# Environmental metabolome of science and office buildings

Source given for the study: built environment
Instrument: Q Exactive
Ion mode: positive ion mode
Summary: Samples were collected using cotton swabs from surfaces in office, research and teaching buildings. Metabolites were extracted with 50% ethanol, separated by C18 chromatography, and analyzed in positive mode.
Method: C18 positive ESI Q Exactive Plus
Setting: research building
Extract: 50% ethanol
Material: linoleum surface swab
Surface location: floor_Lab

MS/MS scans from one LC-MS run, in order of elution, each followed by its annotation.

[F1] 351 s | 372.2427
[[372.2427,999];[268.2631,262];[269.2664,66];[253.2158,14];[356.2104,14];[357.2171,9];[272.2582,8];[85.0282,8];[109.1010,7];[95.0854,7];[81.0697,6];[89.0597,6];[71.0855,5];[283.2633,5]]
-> Not annotated.

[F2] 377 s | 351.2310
[[150.0672,999] C9H10O2+•;[175.1115,445] C12H15O+ (C12H16O lost);[160.1244,427] C12H16+•;[176.1191,168] C12H16O+•;[159.1164,161] C12H15+ (C12H16O2 lost);[351.2286,158] precursor;[133.0646,147] C9H9O+;[161.0957,138] C11H13O+ (C13H18O lost);[147.1165,119] C11H15+;[118.0774,106] C9H10+•;[133.1009,86] C10H13+;[177.1269,84] C12H17O+ (C12H14O lost);[105.0698,61] C8H9+;[145.1008,59] C11H13+;[119.0854,58] C9H11+;[151.0705,55];[135.0802,52] C9H11O+;[71.0854,49] C5H11+;[89.0595,45];[81.0698,45] C6H9+;[95.0853,44] C7H11+;[311.1268,42];[93.0697,39];[57.0701,36];[99.0803,35];[147.0801,33];[85.1011,32];[107.0853,32];[151.1115,31];[335.2779,31];[161.1279,31];[125.0960,29];[117.0695,28];[277.2160,27];[91.0539,26];[79.0541,24]]
-> Precursor ion composition C24H31O2+; no structure assigned.

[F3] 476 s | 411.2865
[[199.0728,999] C11H12NaO2+;[299.1613,652] C17H24NaO3+ (C8H16 lost);[57.0701,570] C4H9+;[81.0698,533] C6H9+;[101.0960,382] C6H13O+;[83.0854,376] C6H11+;[95.0854,255] C7H11+;[55.0545,233] C4H7+;[109.1011,188] C8H13+;[69.0699,148] C5H9+;[71.0855,127] C5H11+;[107.0854,120] C8H11+;[98.9839,120];[157.1010,112] C12H13+;[393.3537,110];[147.1165,109] C11H15+;[143.0102,109] C7H4NaO2+;[93.0697,108] C7H9+;[121.1009,108] C9H13+;[67.0542,102] C5H7+;[161.1326,100] C12H17+;[135.1165,97] C10H15+;[97.1011,89] C7H13+;[159.1167,80] C12H15+;[133.1011,79] C10H13+;[107.0493,78] C7H7O+;[123.1166,77] C9H15+;[85.1011,72] C6H13+;[59.0493,71] C3H7O+;[139.1114,70] C9H15O+;[149.1322,67] C11H17+;[142.1222,59];[145.1008,52] C11H13+;[105.0698,52] C8H9+;[119.0855,52] C9H11+;[99.0804,52] C6H11O+]
-> The ion is C25H40NaO3+. This ion alone may not settle the call.

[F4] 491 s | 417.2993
[[149.0231,999] C8H5O3+;[69.0699,686] C5H9+;[71.0855,477] C5H11+;[57.0701,330] C4H9+;[83.0854,328] C6H11+;[85.1010,277] C6H13+;[95.0854,156] C7H11+;[125.1322,129] C9H17+;[167.0337,122] C8H7O4+;[399.3257,121];[109.1010,97] C8H13+;[81.0698,96] C6H9+;[315.3039,91] C23H39+ (C3H2O4 lost);[107.0853,85] C8H11+;[121.1010,75] C9H13+;[147.1167,59] C11H15+;[55.0545,58] C4H7+;[97.1011,55] C7H13+;[135.1165,53] C10H15+;[145.1009,53] C11H13+;[123.1167,51] C9H15+;[150.0265,50];[159.1167,49] C12H15+;[133.1011,47] C10H13+;[105.0696,45] C8H9+;[191.1068,44] C12H15O2+;[313.2883,44] C23H37+ (C3H4O4 lost);[119.0851,42] C9H11+;[93.0697,40] C7H9+;[219.2106,40] C16H27+ (C10H14O4 lost);[155.0699,39];[149.1323,38];[161.1323,37];[67.0541,36];[163.1479,33];[111.1169,32]]
-> Ion formula probably C26H41O4+.

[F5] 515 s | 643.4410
[[643.4397,999] precursor;[89.0595,984];[227.1271,661] C12H19O4+;[133.0858,529];[125.0959,526] C8H13O+;[189.1118,452] C9H17O4+;[71.0855,431] C5H11+;[97.1011,405] C7H13+;[57.0701,397] C4H9+;[397.2207,339] C21H33O7+;[455.3368,302] C26H47O6+ (C9H16O4 lost);[85.1010,249] C6H13+;[83.0854,238] C6H11+;[107.0854,212] C8H11+;[415.2312,192] C21H35O8+;[95.0854,184] C7H11+;[81.0698,179] C6H9+;[625.4291,171] C35H61O9+ (H2O lost);[177.1116,161];[67.0541,150] C5H7+;[69.0699,148] C5H9+;[55.0544,145] C4H7+;[109.1011,142] C8H13+;[87.0442,130] C4H7O2+;[171.1017,108] C9H15O3+;[130.0861,97];[73.0647,96] C4H9O+;[153.0910,95] C9H13O2+;[311.2946,93] C20H39O2+;[59.0493,92] C3H7O+;[135.0803,92] C9H11O+;[119.0854,83] C9H11+;[149.0598,82] C9H9O2+;[95.0490,74] C6H7O+;[135.1167,74] C10H15+;[245.1381,70] C12H21O5+]
-> Ion formula probably C35H63O10+.

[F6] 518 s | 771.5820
[[89.0596,999] C4H9O2+;[133.0858,504] C6H13O3+;[71.0855,302] C5H11+;[57.0701,272] C4H9+;[85.1011,209] C6H13+;[177.1119,150] C8H17O4+;[87.0439,135] C4H7O2+;[691.4968,124] C37H71O11+ (C3H12O2 lost);[130.0863,95];[73.0647,94] C4H9O+;[117.0908,93] C6H13O2+;[97.1011,90] C7H13+;[83.0855,61] C6H11+;[59.0493,47] C3H7O+;[69.0699,45] C5H9+;[111.1165,43] C8H15+;[647.4703,40];[131.0700,36];[95.0854,35];[101.0597,35];[125.0959,35];[692.4956,34];[99.1166,32];[55.0545,31];[81.0697,29];[107.0704,28];[313.3093,27];[175.0962,24];[149.0959,23];[221.1380,23];[109.1011,23];[109.0648,21];[107.0858,20];[67.0542,14];[134.0892,14];[189.1119,14]]
-> Likely formula C40H82O13 ([M+H]+, ion C40H83O13+).
Structure candidates for C40H82O13 [M+H]+, most likely first: 0.44 CCCCCCCCCCCCCCCCOCCOCCOCCOCCOCCOCCOCCOCCOCCOCCOCCOCCO; 0.56 none of these

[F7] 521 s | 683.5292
[[89.0596,999] C4H9O2+;[133.0858,498] C6H13O3+;[57.0701,283] C4H9+;[71.0855,274] C5H11+;[85.1011,200] C6H13+;[177.1119,162] C8H17O4+;[603.4448,103] C33H63O9+ (C3H12O2 lost);[73.0647,97] C4H9O+;[130.0861,92];[97.1011,90] C7H13+;[117.0909,83] C6H13O2+;[87.0440,80] C4H7O2+;[83.0854,75] C6H11+;[69.0699,54] C5H9+;[111.1168,43] C8H15+;[95.0853,37];[109.1010,37];[101.0597,36];[59.0494,33];[227.1273,33];[107.0701,32];[81.0699,30];[125.0960,30];[69.9573,26];[604.4443,26];[90.0630,25];[107.0853,25];[99.1168,25];[131.0701,22];[189.1122,22];[67.0543,22];[311.2933,21];[313.3104,21];[125.1322,21];[221.1380,21];[99.0439,20]]
-> Likely formula C36H74O11 ([M+H]+, ion C36H75O11+). Likely class: Organooxygen compounds.
Structure candidates for C36H74O11 [M+H]+, most likely first: 0.49 CCCCCCCCCCCCCCCCOCCOCCOCCOCCOCCOCCOCCOCCOCCOCCO; 0.03 CCCCCCCCCCCCCCOCC(C)OCC(C)OCCOCCOCCOCCOCCOCCOCCOCCO (in silico); 0.48 none of these

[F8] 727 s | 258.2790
[[258.2787,999] precursor;[58.0653,299] C3H8N+;[217.1192,101];[62.0602,57] C2H8NO+ (C14H28 lost);[139.9877,49];[116.9718,47];[118.9672,37];[240.2679,37] C16H34N+ (H2O lost);[141.9830,36];[250.8781,27];[57.0701,23] C4H9+;[252.8742,22];[175.0975,20];[71.0853,19] C5H11+ (C11H25NO lost);[60.0558,18];[235.8951,17];[251.8783,12];[216.1239,12];[212.2366,12];[85.0508,11];[133.0759,11];[70.0515,11];[73.0281,11];[158.0706,11];[85.1011,10];[142.1591,6];[110.0711,5]]
-> The ion is C16H36NO+.
